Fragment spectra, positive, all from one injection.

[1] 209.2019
strong (>30%): 209.2021 [C13H25N2+ precursor]
medium (5-30%): 100.1123 [C6H14N+ (C7H11N lost)] 139.1236 [C8H15N2+ (C5H10 lost)] 182.1912 [C12H24N+ (HCN lost)]
weak (<5%): 110.0968 124.1126 [C8H14N+ (C5H11N lost)] 152.1441 [C10H18N+ (C3H7N lost)] 153.1393 [C9H17N2+ (C4H8 lost)] 166.1596 [C11H20N+ (C2H5N lost)] 167.1547
C13H25N2+; most likely C13H24N2 as [M+H]+. No structure assigned. Estimated probability 0.82. tR 1647 s.

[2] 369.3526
strong (>30%): 369.3532 [C27H45+ precursor]
medium (5-30%): 109.1016 [C8H13+] 135.1174 [C10H15+] 147.1176 [C11H15+] 149.1331 [C11H17+] 161.1332 [C12H17+] 175.1489 [C13H19+ (C14H26 lost)] 215.1804 [C16H23+ (C11H22 lost)] 243.2117 [C18H27+ (C9H18 lost)] 259.2433 [C19H31+ (C8H14 lost)]
Composition C27H45+; not identified further. Likely class: Steroids and steroid derivatives. Estimated probability 1.00. tR 1650 s.

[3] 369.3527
strong (>30%): 369.3532 [C27H45+ precursor]
medium (5-30%): 109.1015 [C8H13+] 135.1174 [C10H15+] 147.1176 [C11H15+] 149.1331 [C11H17+] 161.1332 [C12H17+] 175.1489 [C13H19+ (C14H26 lost)] 215.1803 [C16H23+ (C11H22 lost)] 243.2115 [C18H27+ (C9H18 lost)] 259.2432 [C19H31+ (C8H14 lost)]
Composition C27H45+; not identified further. Likely class: Steroids and steroid derivatives. Estimated probability 1.00. tR 1673 s.

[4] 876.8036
strong (>30%): 577.5219 [C37H69O4+] 603.5379 [C39H71O4+]
medium (5-30%): 95.0857 [C7H11+] 97.1014 [C7H13+] 109.1016 [C8H13+] 121.1017 [C9H13+] 135.1175 [C10H15+] 239.2380 [C16H31O+] 247.2433 [C18H31+] 265.2538 [C18H33O+]
Level 3: TG 52:2 | C55H102O6 | [M+NH4]+. Sum composition; the individual chains are not resolved. tR 1680 s.

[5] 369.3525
strong (>30%): 369.3533 [C27H45+ precursor]
medium (5-30%): 109.1015 [C8H13+] 135.1175 [C10H15+] 147.1176 [C11H15+] 149.1331 [C11H17+] 161.1332 [C12H17+] 175.1488 [C13H19+ (C14H26 lost)] 215.1804 [C16H23+ (C11H22 lost)] 243.2117 [C18H27+ (C9H18 lost)] 259.2433 [C19H31+ (C8H14 lost)]
Composition C27H45+; not identified further. Estimated probability 1.00. tR 1682 s.

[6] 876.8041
strong (>30%): 583.5557 605.5382 [C38H71NO4+•] 876.7977 [C55H106NO6+ precursor]
medium (5-30%): 577.5205 [C37H69O4+] 582.5527 584.5630 [C36H74NO4+] 585.5721 604.5347 [C38H70NO4+] 606.5427 607.5552
Formula only (level 4): ion C55H106NO6+; adduct uncertain. tR 1690 s.

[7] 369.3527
strong (>30%): 369.3538 [C27H45+ precursor]
medium (5-30%): 109.1017 [C8H13+] 135.1176 [C10H15+] 147.1178 [C11H15+] 149.1334 [C11H17+] 161.1335 [C12H17+] 175.1492 [C13H19+ (C14H26 lost)] 215.1808 [C16H23+ (C11H22 lost)] 243.2122 [C18H27+ (C9H18 lost)] 259.2437 [C19H31+ (C8H14 lost)]
Composition C27H45+; not identified further. Estimated probability 1.00. tR 1695 s.

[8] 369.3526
strong (>30%): 369.3531 [C27H45+ precursor]
medium (5-30%): 109.1015 [C8H13+] 135.1175 [C10H15+] 147.1175 [C11H15+] 149.1330 [C11H17+] 161.1331 [C12H17+] 175.1489 [C13H19+ (C14H26 lost)] 215.1803 [C16H23+ (C11H22 lost)] 243.2117 [C18H27+ (C9H18 lost)] 259.2433 [C19H31+ (C8H14 lost)]
Composition C27H45+; not identified further. Estimated probability 1.00. tR 1713 s.

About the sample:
Instrument: LTQ Velos ETD
Method: lipidomics LC-MS/MS positive mode
Run type: pooled QC
Data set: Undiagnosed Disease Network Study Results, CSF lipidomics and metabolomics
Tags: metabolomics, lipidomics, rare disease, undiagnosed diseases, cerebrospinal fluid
